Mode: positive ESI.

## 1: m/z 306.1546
69.0703 4 C5H9+
83.0495 4
86.0968 29 C5H12N+
100.0760 8 C5H10NO+
128.0704 4 C6H10NO2+
132.1017 12 C6H14NO2+
142.0862 3
146.0809 20 C6H12NO3+
147.0440 8 C9H7O2+
214.1434 100 C11H20NO3+
219.1744 6
242.1381 7 C12H20NO4+
260.1488 98 C12H22NO5+
288.1438 11 C13H22NO6+
306.1542 47 precursor
Result: C13H24NO7+; most likely C13H23NO7 as [M+H]+. No structure assigned. Confidence 0.99. Eluted at 6.6 min.

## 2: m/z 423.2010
67.9904 4
137.0594 3
151.0748 4
161.0595 6 C10H9O2+
163.0752 19 C10H11O2+
167.0700 100 C9H11O3+
179.0692 5 C10H11O3+
181.0856 6 C10H13O3+
193.0858 24 C11H13O3+
233.1169 4
237.1115 3
323.1281 3
355.1532 15 C21H23O5+
387.1798 11 C22H27O6+
405.1906 13 C22H29O7+
423.1988 4 precursor
Result: Composition C22H31O8+; not identified further. Confidence 1.00. Eluted at 6.6 min.

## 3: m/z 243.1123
67.9730 1
67.9770 1
86.0967 9
131.0489 2 C9H7O+
151.0498 7 C7H7N2O2+
152.0577 26 C7H8N2O2+•
160.1118 1 C11H14N+
170.0951 1
187.1225 13 C12H15N2+
215.1174 19 C13H15N2O+
226.0853 1
243.1122 100 precursor
Result: Composition C14H15N2O2+; not identified further. Confidence 1.00. Eluted at 6.7 min.

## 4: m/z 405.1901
131.0491 4 C9H7O+
151.0749 3
161.0592 6 C10H9O2+
163.0750 21 C10H11O2+
167.0699 100 C9H11O3+
177.0909 5 C11H13O2+
179.0694 4 C10H11O3+
181.0856 6 C10H13O3+
193.0856 24 C11H13O3+
355.1526 8 C21H23O5+
387.1793 9 C22H27O6+
405.1888 11 precursor
Result: Composition C22H29O7+; not identified further. Confidence 1.00. Eluted at 6.7 min.

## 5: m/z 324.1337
69.0916 9
86.0967 10
114.0550 12 C5H8NO2+
142.0495 16 C6H8NO3+
147.0435 5 C9H7O2+
183.0913 71 C12H11N2+
281.8770 4
324.1338 100 precursor
Result: C18H18N3O3+; most likely C18H17N3O3 as [M+H]+. No structure assigned. Confidence 0.82. Eluted at 6.7 min.
Chance of each structure for C18H17N3O3 [M+H]+: COc1ccc(C(=O)NCCc2nccc(-c3ccccc3)n2)o1 (0.10) | CC(=O)N1CC(=Cc2cnc3ccccc3c2)NC(C(=O)C=O)C1 (0.03) | something else (0.87)

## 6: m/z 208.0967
120.0807 100 C8H10N+ phenylalanine immonium
162.0910 32 C10H12NO+
166.0859 58 C9H12NO2+
191.0701 3
Result: C11H13NO3, seen as [M+H]+; assigned to N-acetylphenylalanine, CC(=O)NC(Cc1ccccc1)C(=O)O. Confidence 0.92. Eluted at 6.7 min.
Chance of each structure for C11H13NO3 [M+H]+: N-acetylphenylalanine, CC(=O)NC(Cc1ccccc1)C(=O)O (0.92) | something else (0.08)

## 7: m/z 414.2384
67.9475 4
134.0964 7 C9H12N+
146.0963 2
147.0438 21 C9H7O2+
193.1335 4 C11H17N2O+
218.1171 67 C13H16NO2+
219.1487 6 C13H19N2O+
232.1796 2
250.1906 4 C14H24N3O+
378.2166 6 C23H28N3O2+
383.1963 11 C22H27N2O4+
396.2270 18 C23H30N3O3+
414.2379 100 precursor
Result: Composition C23H32N3O4+; not identified further. Confidence 0.95. Eluted at 6.9 min.

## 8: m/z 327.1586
121.0647 6 C8H9O+
131.0490 8 C9H7O+
133.0646 43 C9H9O+
135.0804 4
137.0595 100 C8H9O2+
145.0647 5 C10H9O+
147.0801 4 C10H11O+
149.0593 4
151.0752 14 C9H11O2+
163.0751 84 C10H11O2+
189.0910 4
203.1064 4
263.1064 6 C18H15O2+
295.1321 41 C19H19O3+
327.1585 88 precursor
Result: Composition C20H23O4+; not identified further. Confidence 1.00. Eluted at 7.0 min.

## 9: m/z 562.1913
118.0861 3
299.0543 100 C16H11O6+
301.0704 3
445.1120 14 C22H21O10+
562.1906 13 precursor
Result: Formula only (level 4): ion C27H32NO12+; adduct uncertain. Eluted at 7.1 min.

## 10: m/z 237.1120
71.0497 32 C4H7O+
81.0702 10 C6H9+
95.0494 9 C6H7O+
98.0603 91
109.0649 8 C7H9O+
121.0648 14 C8H9O+
125.0959 8 C8H13O+
127.1117 50
133.1009 18 C10H13+
143.1066 11
145.1011 13 C11H13+
151.1116 60 C10H15O+
155.1066 20 C9H15O2+
189.0910 38 C12H13O2+
205.1040 12
219.0811 9
219.1012 100 C13H15O3+
219.1743 9
Result: C13H17O4+; most likely C13H16O4 as [M+H]+. No structure assigned. Confidence 0.94. Eluted at 7.1 min.

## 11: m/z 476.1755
60.9026 3
86.0968 6
89.0599 6 C4H9O2+
133.0857 6 C6H13O3+
147.0439 12 C9H7O2+
191.0699 100 C11H11O3+
314.1385 6 C18H20NO4+
341.1376 5
459.2791 5
Result: Ion formula probably C20H30NO12+. Confidence 0.67. Eluted at 7.2 min.

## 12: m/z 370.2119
72.0813 9 C4H10N+
135.0915 10 C8H11N2+
147.0437 40 C9H7O2+
206.1648 62 C12H20N3+
207.1488 3 C12H19N2O+
218.1174 4 C13H16NO2+
224.1753 10 C12H22N3O+
352.2017 24 C21H26N3O2+
353.1847 4 C21H25N2O3+
370.2127 100 precursor
Result: C21H28N3O3+; most likely C21H27N3O3 as [M+H]+. No structure assigned. Confidence 0.76. Eluted at 7.2 min.

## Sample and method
Sample origin: Solanum asperum
MS platform: Q Exactive Plus
Preparation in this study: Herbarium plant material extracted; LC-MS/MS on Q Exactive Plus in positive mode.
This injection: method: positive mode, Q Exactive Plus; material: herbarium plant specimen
Data set: RFA Herbarium Solanum samples 2018
Accession: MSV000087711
